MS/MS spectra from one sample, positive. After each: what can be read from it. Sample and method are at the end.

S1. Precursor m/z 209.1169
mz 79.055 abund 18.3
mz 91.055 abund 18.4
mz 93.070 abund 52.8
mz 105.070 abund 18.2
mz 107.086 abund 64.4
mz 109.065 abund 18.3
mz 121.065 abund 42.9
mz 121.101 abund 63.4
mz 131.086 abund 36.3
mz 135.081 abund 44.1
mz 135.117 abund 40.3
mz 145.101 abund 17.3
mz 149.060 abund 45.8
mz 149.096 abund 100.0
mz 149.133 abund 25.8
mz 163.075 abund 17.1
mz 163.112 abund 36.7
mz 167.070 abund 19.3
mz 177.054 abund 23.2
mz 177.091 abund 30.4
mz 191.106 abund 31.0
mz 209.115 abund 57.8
No annotation. Retention time: 13.4 min.

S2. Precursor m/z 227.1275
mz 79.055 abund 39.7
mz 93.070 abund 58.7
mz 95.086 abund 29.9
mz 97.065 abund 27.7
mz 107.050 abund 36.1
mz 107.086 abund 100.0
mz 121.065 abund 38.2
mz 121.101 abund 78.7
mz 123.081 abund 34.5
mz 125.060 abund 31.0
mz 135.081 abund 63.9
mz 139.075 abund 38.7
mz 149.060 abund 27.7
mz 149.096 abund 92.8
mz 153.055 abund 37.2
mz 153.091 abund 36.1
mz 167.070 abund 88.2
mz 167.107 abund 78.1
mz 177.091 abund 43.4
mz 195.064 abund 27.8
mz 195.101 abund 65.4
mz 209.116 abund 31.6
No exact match. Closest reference: Methyl jasmonate, CCC=CCC1C(=O)CCC1CC(=O)OC ([M+H]+ 225.1485), shifted by +1.9793 (+O -CH2). Formula C12H18O4, [M+H]+. Treat the relationship as a lead only. Retention time: 13.5 min.
Assigned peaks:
- 195.101: C11H15O3+ loss of CH4O
- 177.091: C11H13O2+ loss of CH6O2
- 167.107: C10H15O2+ loss of C2H4O2
- 167.070: C9H11O3+ loss of C3H8O
- 153.091: C9H13O2+ loss of C3H6O2
- 153.055: C8H9O3+ loss of C4H10O
- 149.096: C10H13O+ loss of C2H6O3
- 135.081: C9H11O+ loss of C3H8O3
- 125.060: C7H9O2+
- 123.081: C8H11O+
- 121.101: C9H13+
- 121.065: C8H9O+
- 107.086: C8H11+
- 107.050: C7H7O+
- 97.065: C6H9O+
- 95.086: C7H11+
- 93.070: C7H9+
- 79.055: C6H7+

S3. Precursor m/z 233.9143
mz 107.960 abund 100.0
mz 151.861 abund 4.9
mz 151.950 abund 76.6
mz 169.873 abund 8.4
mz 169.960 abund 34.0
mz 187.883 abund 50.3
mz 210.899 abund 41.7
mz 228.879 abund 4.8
No annotation. Retention time: 13.1 min.

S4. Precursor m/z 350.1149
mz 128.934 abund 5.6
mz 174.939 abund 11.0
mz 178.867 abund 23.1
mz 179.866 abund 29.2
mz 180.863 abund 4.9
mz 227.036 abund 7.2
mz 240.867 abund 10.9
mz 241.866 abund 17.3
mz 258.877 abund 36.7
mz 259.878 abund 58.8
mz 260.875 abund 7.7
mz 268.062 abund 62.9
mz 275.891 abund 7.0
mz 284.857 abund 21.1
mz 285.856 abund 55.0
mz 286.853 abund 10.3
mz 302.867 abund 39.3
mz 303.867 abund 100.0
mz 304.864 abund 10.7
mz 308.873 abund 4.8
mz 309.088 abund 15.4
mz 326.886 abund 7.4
Unassigned. Retention time: 13.1 min.

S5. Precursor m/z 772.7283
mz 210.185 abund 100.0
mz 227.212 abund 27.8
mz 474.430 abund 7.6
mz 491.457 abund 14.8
Unknown. Retention time: 12.9 min.

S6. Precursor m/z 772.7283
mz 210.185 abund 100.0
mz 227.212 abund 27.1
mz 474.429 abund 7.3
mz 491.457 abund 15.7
Not annotated. Retention time: 13.0 min.

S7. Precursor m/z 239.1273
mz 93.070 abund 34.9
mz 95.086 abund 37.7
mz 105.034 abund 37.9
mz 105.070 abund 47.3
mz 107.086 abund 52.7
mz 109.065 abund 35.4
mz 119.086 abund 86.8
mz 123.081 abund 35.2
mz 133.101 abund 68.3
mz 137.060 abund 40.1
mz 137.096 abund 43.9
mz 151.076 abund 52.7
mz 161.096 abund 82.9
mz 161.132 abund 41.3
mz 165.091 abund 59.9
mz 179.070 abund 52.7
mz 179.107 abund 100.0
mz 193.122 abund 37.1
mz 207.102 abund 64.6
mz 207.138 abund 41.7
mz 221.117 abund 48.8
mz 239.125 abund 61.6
No annotation. Retention time: 13.4 min.

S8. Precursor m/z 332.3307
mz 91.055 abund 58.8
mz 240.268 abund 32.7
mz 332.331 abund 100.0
[M]+ of C23H42N: Benzyl-dimethyl-tetradecylammonium, CCCCCCCCCCCCCC[N+](C)(C)Cc1ccccc1, or an isomer much like it. Estimated probability 0.97. Retention time: 13.0 min.
Assigned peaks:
- 332.331: precursor
- 240.268: C16H34N+ loss of C7H8
- 91.055: C7H7+
Possible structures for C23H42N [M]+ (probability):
- Benzyl-dimethyl-tetradecylammonium, CCCCCCCCCCCCCC[N+](C)(C)Cc1ccccc1: 0.97
- none of these: 0.03

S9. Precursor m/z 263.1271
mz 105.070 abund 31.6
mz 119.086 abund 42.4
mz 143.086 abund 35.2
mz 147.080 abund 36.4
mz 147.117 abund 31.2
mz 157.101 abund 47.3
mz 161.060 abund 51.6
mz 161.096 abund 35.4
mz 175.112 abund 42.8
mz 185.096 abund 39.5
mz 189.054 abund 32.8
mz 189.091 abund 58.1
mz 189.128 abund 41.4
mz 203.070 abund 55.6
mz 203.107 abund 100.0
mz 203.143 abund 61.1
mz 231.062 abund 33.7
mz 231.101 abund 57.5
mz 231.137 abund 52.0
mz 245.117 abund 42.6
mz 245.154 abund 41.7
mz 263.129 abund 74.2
Composition C15H19O4+; not identified further. Estimated probability 1.00. Retention time: 13.4 min.
Assigned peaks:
- 263.129: precursor
- 245.117: C15H17O3+ loss of H2O
- 203.107: C13H15O2+ loss of C2H4O2
- 203.070: C12H11O3+ loss of C3H8O
- 189.128: C13H17O+ loss of C2H2O3
- 189.091: C12H13O2+ loss of C3H6O2
- 189.054: C11H9O3+ loss of C4H10O
- 185.096: C13H13O+ loss of C2H6O3
- 175.112: C12H15O+ loss of C3H4O3
- 161.096: C11H13O+
- 161.060: C10H9O2+
- 157.101: C12H13+
- 147.117: C11H15+
- 147.080: C10H11O+
- 143.086: C11H11+
- 119.086: C9H11+
- 105.070: C8H9+

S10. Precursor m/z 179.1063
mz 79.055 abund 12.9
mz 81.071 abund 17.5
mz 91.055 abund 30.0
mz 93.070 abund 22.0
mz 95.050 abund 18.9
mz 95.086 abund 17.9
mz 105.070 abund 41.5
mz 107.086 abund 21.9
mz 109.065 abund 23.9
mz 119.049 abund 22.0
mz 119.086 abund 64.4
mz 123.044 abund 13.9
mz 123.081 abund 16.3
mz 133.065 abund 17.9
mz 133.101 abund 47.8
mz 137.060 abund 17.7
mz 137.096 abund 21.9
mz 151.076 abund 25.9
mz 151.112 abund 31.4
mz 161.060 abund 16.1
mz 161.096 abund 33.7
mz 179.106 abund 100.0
Composition C11H15O2+; not identified further. Estimated probability 1.00. Co-elutes with S7, which gives this ion as a fragment: possibly formed in the source. Retention time: 13.5 min.
Assigned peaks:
- 179.106: precursor
- 161.096: C11H13O+ loss of H2O
- 151.112: C10H15O+ loss of CO
- 151.076: C9H11O2+ loss of C2H4
- 137.096: C9H13O+ loss of C2H2O
- 137.060: C8H9O2+ loss of C3H6
- 133.101: C10H13+ loss of CH2O2
- 133.065: C9H9O+ loss of C2H6O
- 123.081: C8H11O+ loss of C3H4O
- 123.044: C7H7O2+ loss of C4H8
- 119.086: C9H11+ loss of C2H4O2
- 119.049: C8H7O+ loss of C3H8O
- 109.065: C7H9O+ loss of C4H6O
- 107.086: C8H11+ loss of C3H4O2
- 105.070: C8H9+ loss of C3H6O2
- 95.086: C7H11+ loss of C4H4O2
- 95.050: C6H7O+ loss of C5H8O
- 93.070: C7H9+ loss of C4H6O2
- 91.055: C7H7+ loss of C4H8O2
- 81.071: C6H9+ loss of C5H6O2
- 79.055: C6H7+

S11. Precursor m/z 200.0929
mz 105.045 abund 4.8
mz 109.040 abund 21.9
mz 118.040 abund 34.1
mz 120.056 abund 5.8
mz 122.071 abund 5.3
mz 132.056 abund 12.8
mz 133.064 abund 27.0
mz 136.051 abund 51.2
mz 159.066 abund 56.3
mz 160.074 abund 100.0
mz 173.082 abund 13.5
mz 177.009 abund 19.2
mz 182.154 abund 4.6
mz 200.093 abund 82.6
Composition C10H10N5+; not identified further. Estimated probability 0.93. Retention time: 12.2 min.
Assigned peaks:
- 200.093: precursor
- 173.082: C9H9N4+ loss of HCN
- 160.074: C8H8N4+•
- 159.066: C8H7N4+ loss of C2H3N
- 133.064: C7H7N3+•
- 132.056: C7H6N3+ loss of C3H4N2
- 122.071: C6H8N3+ loss of C4H2N2
- 120.056: C6H6N3+ loss of C4H4N2
- 118.040: C6H4N3+ loss of C4H6N2
- 105.045: C6H5N2+ loss of C4H5N3

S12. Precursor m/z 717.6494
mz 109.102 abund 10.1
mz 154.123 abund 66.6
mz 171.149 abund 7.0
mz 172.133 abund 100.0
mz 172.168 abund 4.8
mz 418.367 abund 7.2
No annotation. Retention time: 12.1 min.

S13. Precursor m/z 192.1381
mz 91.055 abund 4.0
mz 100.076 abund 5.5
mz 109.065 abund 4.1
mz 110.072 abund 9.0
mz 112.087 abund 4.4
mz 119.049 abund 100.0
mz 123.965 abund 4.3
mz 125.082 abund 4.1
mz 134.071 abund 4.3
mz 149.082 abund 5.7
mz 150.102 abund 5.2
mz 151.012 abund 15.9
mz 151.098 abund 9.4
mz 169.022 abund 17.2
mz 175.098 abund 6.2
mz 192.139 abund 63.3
Composition C12H18NO+; not identified further. Estimated probability 1.00. Retention time: 12.7 min.
Assigned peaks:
- 192.139: precursor
- 119.049: C8H7O+ loss of C4H11N
- 109.065: C7H9O+ loss of C5H9N
- 100.076: C5H10NO+ loss of C7H8
- 91.055: C7H7+

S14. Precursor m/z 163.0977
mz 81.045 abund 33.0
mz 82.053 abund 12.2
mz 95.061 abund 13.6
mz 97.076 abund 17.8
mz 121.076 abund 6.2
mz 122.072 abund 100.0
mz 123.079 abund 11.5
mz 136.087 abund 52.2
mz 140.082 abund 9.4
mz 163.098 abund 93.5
Composition C8H11N4+; not identified further. Estimated probability 1.00. Retention time: 12.1 min.
Assigned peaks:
- 163.098: precursor
- 136.087: C7H10N3+ loss of HCN
- 123.079: C6H9N3+•
- 122.072: C6H8N3+ loss of C2H3N
- 121.076: C7H9N2+ loss of CH2N2
- 97.076: C5H9N2+ loss of C3H2N2
- 95.061: C5H7N2+ loss of C3H4N2
- 81.045: C4H5N2+ loss of C4H6N2

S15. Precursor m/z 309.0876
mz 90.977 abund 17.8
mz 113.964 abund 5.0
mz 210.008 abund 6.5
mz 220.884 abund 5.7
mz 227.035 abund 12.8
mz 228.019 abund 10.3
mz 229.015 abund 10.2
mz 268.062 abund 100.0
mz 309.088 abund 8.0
No annotation. Retention time: 13.1 min.

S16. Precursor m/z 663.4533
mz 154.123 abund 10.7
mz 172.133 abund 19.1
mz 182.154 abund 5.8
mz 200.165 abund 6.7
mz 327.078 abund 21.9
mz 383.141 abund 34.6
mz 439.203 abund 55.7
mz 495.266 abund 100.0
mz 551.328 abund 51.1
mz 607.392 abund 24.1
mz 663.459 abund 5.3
No confident match or formula. Retention time: 12.2 min.

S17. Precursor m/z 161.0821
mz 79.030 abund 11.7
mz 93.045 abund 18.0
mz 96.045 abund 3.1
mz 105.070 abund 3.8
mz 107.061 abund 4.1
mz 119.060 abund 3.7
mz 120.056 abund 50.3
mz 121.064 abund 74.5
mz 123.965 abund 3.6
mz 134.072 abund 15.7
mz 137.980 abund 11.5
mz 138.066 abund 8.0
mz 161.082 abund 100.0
Composition C8H9N4+; not identified further. Estimated probability 1.00. Retention time: 12.6 min.
Assigned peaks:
- 161.082: precursor
- 134.072: C7H8N3+ loss of HCN
- 121.064: C6H7N3+•
- 120.056: C6H6N3+ loss of C2H3N
- 119.060: C7H7N2+ loss of CH2N2
- 107.061: C6H7N2+ loss of C2H2N2
- 93.045: C5H5N2+ loss of C3H4N2
- 79.030: C4H3N2+ loss of C4H6N2

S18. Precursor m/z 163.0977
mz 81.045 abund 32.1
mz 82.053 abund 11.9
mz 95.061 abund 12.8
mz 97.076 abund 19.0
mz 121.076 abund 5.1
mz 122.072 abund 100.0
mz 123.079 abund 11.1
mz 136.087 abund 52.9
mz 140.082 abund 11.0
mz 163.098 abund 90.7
Composition C8H11N4+; not identified further. Estimated probability 1.00. Retention time: 12.5 min.
Assigned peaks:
- 163.098: precursor
- 136.087: C7H10N3+ loss of HCN
- 123.079: C6H9N3+•
- 122.072: C6H8N3+ loss of C2H3N
- 121.076: C7H9N2+ loss of CH2N2
- 97.076: C5H9N2+ loss of C3H2N2
- 95.061: C5H7N2+ loss of C3H4N2
- 81.045: C4H5N2+ loss of C4H6N2

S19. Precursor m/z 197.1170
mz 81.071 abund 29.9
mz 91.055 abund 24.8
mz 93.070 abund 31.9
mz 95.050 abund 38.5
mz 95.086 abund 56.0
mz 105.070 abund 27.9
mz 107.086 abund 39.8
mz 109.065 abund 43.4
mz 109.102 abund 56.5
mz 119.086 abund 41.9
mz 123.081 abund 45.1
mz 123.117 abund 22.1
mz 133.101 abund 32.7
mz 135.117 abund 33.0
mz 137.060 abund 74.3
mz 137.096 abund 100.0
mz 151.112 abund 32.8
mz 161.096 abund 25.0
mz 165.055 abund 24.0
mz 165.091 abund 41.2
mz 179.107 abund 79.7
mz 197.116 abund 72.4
Level 3: related to the [M+H]+ ion of Methyl jasmonate, CCC=CCC1C(=O)CCC1CC(=O)OC, with -C2H4 (-28.0313 Da). That gives C11H16O3 ([M+H]+). The link is tentative. Retention time: 13.5 min.
Assigned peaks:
- 197.116: precursor
- 179.107: C11H15O2+ loss of H2O
- 165.091: C10H13O2+ loss of CH4O
- 161.096: C11H13O+ loss of 2 H2O
- 151.112: C10H15O+ loss of CH2O2
- 137.096: C9H13O+ loss of C2H4O2
- 137.060: C8H9O2+ loss of C3H8O
- 133.101: C10H13+ loss of CH2O2 + H2O
- 123.117: C9H15+ loss of C2H2O3
- 123.081: C8H11O+ loss of C3H6O2
- 119.086: C9H11+ loss of C2H6O3
- 109.102: C8H13+ loss of C3H4O3
- 109.065: C7H9O+ loss of C4H8O2
- 107.086: C8H11+ loss of C3H6O3
- 105.070: C8H9+ loss of C3H8O3
- 95.086: C7H11+
- 95.050: C6H7O+
- 93.070: C7H9+
- 91.055: C7H7+
- 81.071: C6H9+

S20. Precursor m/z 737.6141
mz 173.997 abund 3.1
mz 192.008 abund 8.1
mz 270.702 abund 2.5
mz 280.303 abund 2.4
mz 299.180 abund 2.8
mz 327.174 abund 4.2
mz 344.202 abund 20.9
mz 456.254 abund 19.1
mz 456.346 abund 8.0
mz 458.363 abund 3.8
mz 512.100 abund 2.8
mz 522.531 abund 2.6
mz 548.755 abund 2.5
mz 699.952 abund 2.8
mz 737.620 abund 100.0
No annotation. Retention time: 13.0 min.

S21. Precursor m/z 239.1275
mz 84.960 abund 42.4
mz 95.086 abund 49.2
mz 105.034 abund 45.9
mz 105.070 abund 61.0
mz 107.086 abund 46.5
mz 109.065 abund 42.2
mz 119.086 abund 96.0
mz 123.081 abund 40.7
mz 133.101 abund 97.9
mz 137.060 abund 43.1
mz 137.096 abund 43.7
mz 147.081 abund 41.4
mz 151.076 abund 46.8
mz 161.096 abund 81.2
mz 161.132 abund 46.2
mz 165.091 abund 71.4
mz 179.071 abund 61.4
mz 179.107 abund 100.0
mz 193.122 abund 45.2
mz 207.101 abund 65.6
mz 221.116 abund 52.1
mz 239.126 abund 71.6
No annotation. Retention time: 13.3 min.

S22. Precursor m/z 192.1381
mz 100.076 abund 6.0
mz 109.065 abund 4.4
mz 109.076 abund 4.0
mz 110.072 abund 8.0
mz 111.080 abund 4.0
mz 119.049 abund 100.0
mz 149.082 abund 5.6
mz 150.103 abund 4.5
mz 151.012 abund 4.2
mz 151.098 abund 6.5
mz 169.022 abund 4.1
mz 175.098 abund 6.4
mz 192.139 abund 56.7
Composition C12H18NO+; not identified further. Estimated probability 1.00. Retention time: 12.3 min.
Assigned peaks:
- 192.139: precursor
- 119.049: C8H7O+ loss of C4H11N
- 109.065: C7H9O+ loss of C5H9N
- 100.076: C5H10NO+ loss of C7H8

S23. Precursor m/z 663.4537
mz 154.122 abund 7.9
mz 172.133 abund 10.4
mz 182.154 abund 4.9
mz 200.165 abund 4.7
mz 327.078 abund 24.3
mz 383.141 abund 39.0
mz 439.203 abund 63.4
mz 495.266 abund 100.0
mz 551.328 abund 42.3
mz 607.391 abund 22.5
Not annotated. Retention time: 12.4 min.

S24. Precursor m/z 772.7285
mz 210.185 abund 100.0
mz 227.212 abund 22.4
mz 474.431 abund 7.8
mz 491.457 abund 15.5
Unassigned. Retention time: 12.7 min.

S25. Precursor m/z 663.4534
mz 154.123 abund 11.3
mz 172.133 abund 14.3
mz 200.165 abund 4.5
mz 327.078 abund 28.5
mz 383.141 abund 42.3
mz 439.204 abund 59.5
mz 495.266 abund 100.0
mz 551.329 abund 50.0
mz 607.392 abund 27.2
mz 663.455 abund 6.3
No confident match or formula. Retention time: 12.3 min.

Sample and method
Source given for the study: environmental samples
MS platform: Q Exactive
Preparation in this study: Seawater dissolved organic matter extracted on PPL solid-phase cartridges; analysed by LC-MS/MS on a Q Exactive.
Setting: coastal survey (MBHUI)
Extract: PPL solid phase extraction
Material: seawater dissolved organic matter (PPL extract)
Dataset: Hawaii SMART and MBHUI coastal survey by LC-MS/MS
